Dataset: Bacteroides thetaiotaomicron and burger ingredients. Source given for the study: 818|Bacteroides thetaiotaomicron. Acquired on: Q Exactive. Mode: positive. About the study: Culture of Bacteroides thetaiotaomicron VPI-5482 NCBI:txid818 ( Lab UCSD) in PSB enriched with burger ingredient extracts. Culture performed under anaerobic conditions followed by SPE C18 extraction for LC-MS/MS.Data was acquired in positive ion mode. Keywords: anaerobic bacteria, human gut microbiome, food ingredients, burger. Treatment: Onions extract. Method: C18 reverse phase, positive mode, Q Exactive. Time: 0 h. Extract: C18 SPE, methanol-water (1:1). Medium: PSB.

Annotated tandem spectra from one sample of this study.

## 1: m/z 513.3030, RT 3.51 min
# intense (above 40% of base peak)
343.1982 [C15H27N4O5+], 155.0816 [C7H11N2O2+], 70.0655 [C4H8N+]
# moderate (10-40%)
268.1652 [C13H22N3O3+], 245.1135 [C10H17N2O5+], 189.1232 [C8H17N2O3+], 171.1126 [C8H15N2O2+], 143.1181 [C7H15N2O+], 86.0967 [C5H12N+], 72.0810 [C4H10N+]
# faint (below 10%)
346.8555, 343.1665, 341.7338, 246.1451 [C10H20N3O4+], 240.1711 [C12H22N3O2+], 226.1202, 169.0971 [C8H13N2O2+], 127.0866 [C6H11N2O+], 84.0446 [C4H6NO+]
What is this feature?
C23H41N6O7+; most likely C23H40N6O7 as [M+H]+. No structure assigned. Class: Polypeptides.

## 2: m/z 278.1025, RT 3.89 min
# intense (above 40% of base peak)
278.1023 [C14H16NO5+ precursor], 232.0970 [C13H14NO3+ loss of CH2O2]
# moderate (10-40%)
186.0914 [C12H12NO+ loss of C2H4O4], 131.0493 [C9H7O+], 120.0808 [C8H10N+], 107.0490 [C7H7O+], 103.0543 [C8H7+]
# faint (below 10%)
233.1327, 149.0596 [C9H9O2+], 145.0318, 117.0694, 105.0696, 91.0540, 86.0965, 70.0655 [C4H8N+]
Annotation?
C14H16NO5+; most likely C14H15NO5 as [M+H]+. No structure assigned.
Ranked candidates: O=C(O)C1CCC(=O)N1C(Cc1ccccc1)C(=O)O as [M+H]+ (in silico) (0.17) | 2-[[(1R)-1-carboxy-2-phenylethyl]amino]pentanedioic acid, O=C(O)CCC(NC(Cc1ccccc1)C(=O)O)C(=O)O as [M+H-H2O]+ (0.07) | O=C(O)C1CC(=O)N(C(Cc2ccccc2)C(=O)O)C1 as [M+H]+ (0.05) | CC(=CC(=O)O)C(=O)NC(Cc1ccccc1)C(=O)O as [M+H]+ (0.04) | none of these (0.67)

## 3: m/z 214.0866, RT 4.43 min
# intense (above 40% of base peak)
168.0809 [C12H10N+ loss of CH2O2], 154.0653 [C11H8N+ loss of C2H4O2]
# moderate (10-40%)
214.0864 [C13H12NO2+ precursor], 196.0761 [C13H10NO+ loss of H2O], 149.9612
# faint (below 10%)
172.9773, 172.0759 [C11H10NO+ loss of C2H2O], 170.0965 [C12H12N+ loss of CO2], 169.0883, 168.1033, 167.9720, 90.9476
Annotation?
Composition C13H12NO2+; not identified further.

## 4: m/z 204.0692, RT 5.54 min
# intense (above 40% of base peak)
162.0585 [C6H12NO2S+ loss of C2H2O], 145.0319 [C6H9O2S+ loss of C2H5NO]
# moderate (10-40%)
158.1178, 130.0500 [C5H8NO3+ loss of C3H6S], 116.0530 [C5H10NS+ loss of C3H4O3], 99.0264 [C5H7S+], 86.0966 [C5H12N+], 58.0657 [C3H8N+]
# faint (below 10%)
204.0690 [C8H14NO3S+ precursor], 163.0184, 88.0395 [C3H6NO2+], 84.0446 [C4H6NO+], 73.0110 [C3H5S+], 60.0449 [C2H6NO+], 55.0184
Identity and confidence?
Composition C8H14NO3S+; not identified further. Class: Carboxylic acids and derivatives.

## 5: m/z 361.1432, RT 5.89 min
# intense (above 40% of base peak)
343.1328 [C15H23N2O5S+ loss of H2O]
# moderate (10-40%)
230.0484 [C9H12NO4S+], 144.0116 [C5H6NO2S+], 130.0501 [C5H8NO3+], 69.0339 [C4H5O+]
# faint (below 10%)
361.1433 [C15H25N2O6S+ precursor], 248.0587, 240.1056 [C12H18NO2S+], 223.1083 [C11H15N2O3+], 222.0948, 119.0163, 116.0166 [C4H6NOS+], 112.0394 [C5H6NO2+], 96.0809 [C6H10N+], 70.0656
Annotation?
C15H25N2O6S+; most likely C15H24N2O6S as [M+H]+. No structure assigned.

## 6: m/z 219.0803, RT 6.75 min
# intense (above 40% of base peak)
202.0535 [C8H12NO3S+ loss of NH3], 116.0706 [C5H10NO2+], 116.0530 [C5H10NS+]
# moderate (10-40%)
219.0801 [C8H15N2O3S+ precursor], 112.0395 [C5H6NO2+], 99.0264 [C5H7S+], 84.0446 [C4H6NO+], 69.0703 [C5H9+], 58.0657 [C3H8N+]
# faint (below 10%)
162.0222, 144.0115, 130.0498, 116.0165 [C4H6NOS+], 73.0111 [C3H5S+], 70.0656 [C4H8N+], 55.0184
What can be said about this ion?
Composition C8H15N2O3S+; not identified further. Class: Carboxylic acids and derivatives.

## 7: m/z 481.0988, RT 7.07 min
# intense (above 40% of base peak)
301.0345 [C15H9O7+], 137.0234 [C7H5O3+]
# moderate (10-40%)
273.0396 [C14H9O6+]
# faint (below 10%)
120.0809, 70.0654
What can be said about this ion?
C21H21O13+; most likely C21H20O13 as [M+H]+. No structure assigned.

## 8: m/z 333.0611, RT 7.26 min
# intense (above 40% of base peak)
273.0397 [C14H9O6+ loss of C2H4O2], 151.0392 [C8H7O3+], 137.0235 [C7H5O3+]
# moderate (10-40%)
287.0555 [C15H11O6+ loss of CH2O2]
# faint (below 10%)
333.0607 [C16H13O8+ precursor], 315.0503, 283.0240
What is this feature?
Composition C16H13O8+; not identified further.
Ranked candidates for C16H12O8 [M+H]+: COC(=O)C12Oc3cccc(O)c3C(=O)C1=C(O)OC=C(C)C2=O (0.36) | Xanthepinone, COC(=O)C1(O)C(=O)C(C)=COc2oc3cccc(O)c3c(=O)c21 (0.09) | COC1(C(=O)c2ccc(O)c(O)c2)Oc2cc(O)cc(O)c2C1=O (0.07) | COC(=O)C1=C(O)C2(OC=C(C)C2=O)C(=O)c2c(O)cccc2O1 (0.05) | none of these (0.43)

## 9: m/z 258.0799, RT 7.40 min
# intense (above 40% of base peak)
114.0551 [C5H8NO2+], 99.0265 [C5H7S+]
# moderate (10-40%)
184.0608 [C8H10NO4+ loss of C3H6S], 145.0320 [C6H9O2S+], 96.0445 [C5H6NO+], 73.0110 [C3H5S+]
# faint (below 10%)
258.0796 [C11H16NO4S+ precursor], 212.0741 [C10H14NO2S+ loss of CH2O2], 172.0430 [C7H10NO2S+ loss of C4H6O2], 166.0502 [C8H8NO3+ loss of C3H8OS], 147.0476, 138.0549, 69.0340, 55.0184 [C3H3O+]
What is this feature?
Ion formula probably C11H16NO4S+. Class: Carboxylic acids and derivatives.

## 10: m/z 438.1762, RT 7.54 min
# intense (above 40% of base peak)
241.0862 [C15H13O3+], 147.0442 [C9H7O2+]
# moderate (10-40%)
259.0967 [C15H15O4+], 85.0286 [C4H5O2+]
# faint (below 10%)
338.2329, 298.2018, 165.0548 [C9H9O3+], 145.0496, 127.0390, 121.0649 [C8H9O+], 119.0492 [C8H7O+], 107.0492 [C7H7O+], 97.0285 [C5H5O2+]
What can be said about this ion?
C21H28NO9+; most likely C21H24O9 as [M+NH4]+. No structure assigned. Class: Stilbenes.

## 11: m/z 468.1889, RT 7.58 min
# intense (above 40% of base peak)
271.0968 [C16H15O4+]
# moderate (10-40%)
147.0442 [C9H7O2+], 137.0598 [C8H9O2+]
# faint (below 10%)
119.0493 [C8H7O+], 85.0286 [C4H5O2+]
Which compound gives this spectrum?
C22H30NO10+; most likely C22H26O10 as [M+NH4]+. No structure assigned.
Ranked candidates for C22H26O10 [M+NH4]+: COc1cc(CCc2cccc(O)c2C(=O)O)ccc1OC1OC(CO)C(O)C(O)C1O (in silico) (0.10) | COc1cc(CCc2cccc(OC3OC(CO)C(O)C(O)C3O)c2C(=O)O)ccc1O (in silico) (0.07) | none of these (0.83)

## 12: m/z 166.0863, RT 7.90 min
# intense (above 40% of base peak)
166.0864 [C9H12NO2+ precursor], 120.0809 [C8H10N+ loss of CH2O2]
# moderate (10-40%)
138.0914 [C8H12NO+ loss of CO]
# faint (below 10%)
93.0699
Which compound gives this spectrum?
Composition C9H12NO2+; not identified further. Class: Carboxylic acids and derivatives.
Ranked candidates for C9H11NO2 [M+H]+: Phenylalanine, NC(Cc1ccccc1)C(=O)O (0.30) | none of these (0.70)

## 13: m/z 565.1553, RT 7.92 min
# intense (above 40% of base peak)
303.0503 [C15H11O7+]
# moderate (10-40%)
127.0391 [C6H7O3+], 109.0286 [C6H5O2+], 97.0285 [C5H5O2+], 85.0286 [C4H5O2+], 83.0494 [C5H7O+]
# faint (below 10%)
227.0919 [C11H15O5+], 187.0603 [C8H11O5+], 145.0496 [C6H9O4+], 101.0598 [C5H9O2+], 99.0441, 81.0338 [C5H5O+], 70.0656, 69.0339 [C4H5O+], 59.0497, 55.0548 [C4H7+]
Best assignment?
Composition C26H29O14+; not identified further. Class: Flavonoids.

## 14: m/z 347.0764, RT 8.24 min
# intense (above 40% of base peak)
287.0553 [C15H11O6+ loss of C2H4O2]
# moderate (10-40%)
315.0497 [C16H11O7+ loss of CH4O], 151.0392 [C8H7O3+]
# faint (below 10%)
347.0760 [C17H15O8+ precursor], 283.0238, 223.0236 [C10H7O6+]
Identity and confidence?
Composition C17H15O8+; not identified further.

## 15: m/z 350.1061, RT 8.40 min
# intense (above 40% of base peak)
276.0869 [C14H14NO5+ loss of C3H6S], 206.0814 [C11H12NO3+], 145.0319 [C6H9O2S+], 96.0445 [C5H6NO+]
# moderate (10-40%)
350.1055 [C17H20NO5S+ precursor], 304.1010 [C16H18NO3S+ loss of CH2O2], 230.0814 [C13H12NO3+], 99.0264 [C5H7S+], 73.0109 [C3H5S+]
# faint (below 10%)
264.0695 [C13H14NO3S+ loss of C4H6O2], 258.0762 [C14H12NO4+ loss of C3H8OS], 189.0546 [C11H9O3+], 178.0861 [C10H12NO2+], 161.0598 [C10H9O2+], 147.0475, 55.0185 [C3H3O+]
Annotation?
C17H20NO5S+; most likely C17H19NO5S as [M+H]+. No structure assigned.
Ranked candidates for C17H19NO5S [M+H]+: C=CCSCC(NCc1cc(=O)oc2c(C)c(O)ccc12)C(=O)O (in silico) (0.11) | none of these (0.89)

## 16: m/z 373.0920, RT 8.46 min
# intense (above 40% of base peak)
341.0652 [C18H13O7+ loss of CH4O], 298.0474 [C16H10O6+•]
# moderate (10-40%)
313.0710 [C17H13O6+ loss of C2H4O2], 62.0605
# faint (below 10%)
373.0905 [C19H17O8+ precursor], 359.0780, 337.2569, 326.0438, 316.0589, 299.0548 [C16H11O6+ loss of C3H6O2], 295.0613, 285.0764 [C16H13O5+ loss of C3H4O3], 255.1797, 153.0179 [C7H5O4+]
Best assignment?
C19H17O8+; most likely C19H16O8 as [M+H]+. No structure assigned.

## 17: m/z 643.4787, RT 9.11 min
# intense (above 40% of base peak)
295.2269 [C18H31O3+], 277.2167 [C18H29O2+], 195.1382 [C12H19O2+], 149.1328 [C11H17+]
# moderate (10-40%)
259.2054 [C18H27O+], 213.1489 [C12H21O3+], 189.1125 [C9H17O4+], 179.1436 [C12H19O+], 177.1276 [C12H17O+], 173.1176 [C9H17O3+], 159.1171 [C12H15+], 155.1068 [C9H15O2+], 151.1120 [C10H15O+], 135.1169 [C10H15+], 133.1014 [C10H13+], 125.0963 [C8H13O+], 121.1015 [C9H13+], 111.0807 [C7H11O+], 109.1014 [C8H13+], 107.0855 [C8H11+], 99.0806 [C6H11O+], 97.1012 [C7H13+], 95.0857 [C7H11+], 93.0701 [C7H9+], 83.0858 [C6H11+], 81.0702 [C6H9+], 71.0859 [C5H11+], 67.0546 [C5H7+]
Annotation?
Composition C36H67O9+; not identified further. Another ion of the same compound would help confirm this.

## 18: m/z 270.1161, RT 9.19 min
# intense (above 40% of base peak)
126.0915 [C7H12NO+]
# moderate (10-40%)
270.1161 [C13H20NO3S+ precursor], 224.1107 [C12H18NOS+ loss of CH2O2], 196.0970 [C10H14NO3+ loss of C3H6S], 145.0320 [C6H9O2S+], 99.0264 [C5H7S+]
# faint (below 10%)
184.0793 [C9H14NOS+ loss of C4H6O2], 178.0865 [C10H12NO2+ loss of C3H8OS], 150.0915 [C9H12NO+], 148.0758, 109.0649, 73.0111 [C3H5S+], 55.0185
What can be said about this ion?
C13H20NO3S+; most likely C13H19NO3S as [M+H]+. No structure assigned. Class: Carboxylic acids and derivatives.

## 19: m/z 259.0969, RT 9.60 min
# intense (above 40% of base peak)
147.0442 [C9H7O2+]
# moderate (10-40%)
241.0861 [C15H13O3+ loss of H2O], 119.0493 [C8H7O+], 107.0492 [C7H7O+]
# faint (below 10%)
165.0549 [C9H9O3+ loss of C6H6O], 121.0651 [C8H9O+]
Best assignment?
Composition C15H15O4+; not identified further. Class: Stilbenes.

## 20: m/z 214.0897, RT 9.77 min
# intense (above 40% of base peak)
119.0163 [C4H7O2S+ loss of C6H9N], 96.0809 [C6H10N+]
# moderate (10-40%)
214.0899 [C10H16NO2S+ precursor], 73.0288 [C3H5O2+]
# faint (below 10%)
149.9613
Identity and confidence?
C10H16NO2S+; most likely C10H15NO2S as [M+H]+. No structure assigned.
Ranked candidates for C10H15NO2S [M+H]+: CSCC(C(=O)O)n1c(C)ccc1C (in silico) (0.12) | none of these (0.88)

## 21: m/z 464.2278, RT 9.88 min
# intense (above 40% of base peak)
119.0857 [C9H11+]
# moderate (10-40%)
167.0705 [C9H11O3+], 151.0758 [C9H11O2+], 135.0804 [C9H11O+], 133.0648 [C9H9O+], 106.0777 [C8H10+•], 69.0340 [C4H5O+]
# faint (below 10%)
150.0678, 147.0655 [C6H11O4+], 137.0600, 134.0725, 129.0545 [C6H9O3+], 117.0703 [C9H9+], 113.0420, 111.0441 [C6H7O2+], 107.0854 [C8H11+], 99.0442 [C5H7O2+], 91.0546, 85.0286, 83.0493 [C5H7O+], 81.0338
What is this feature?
C24H34NO8+; most likely C24H30O8 as [M+NH4]+. No structure assigned.
Ranked candidates for C24H30O8 [M+NH4]+: COc1ccc(C2OCC3OC(c4ccc(C)c(C)c4)OC(C(O)CO)C3O2)cc1OC (0.16) | COc1ccc(C2OC3COC(c4ccc(C)c(C)c4)OC3C(C(O)CO)O2)cc1OC (0.03) | none of these (0.81)

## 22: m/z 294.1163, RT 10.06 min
# intense (above 40% of base peak)
294.1159 [C15H20NO3S+ precursor], 150.0915 [C9H12NO+], 145.0319 [C6H9O2S+]
# moderate (10-40%)
220.0970 [C12H14NO3+ loss of C3H6S], 210.0583 [C10H12NO2S+ loss of C5H8O], 198.0581 [C9H12NO2S+ loss of C6H8O], 73.0110 [C3H5S+]
# faint (below 10%)
276.2046, 252.1048 [C13H18NO2S+ loss of C2H2O], 248.1099, 236.0739 [C12H14NO2S+ loss of C3H6O], 221.1041, 178.0862 [C10H12NO2+], 176.1071 [C11H14NO+], 160.0759 [C10H10NO+], 122.0961, 99.0262 [C5H7S+], 55.0184 [C3H3O+]
What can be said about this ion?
Formula C15H19NO3S ([M+H]+), rings plus double bonds: 7. No structure assigned.
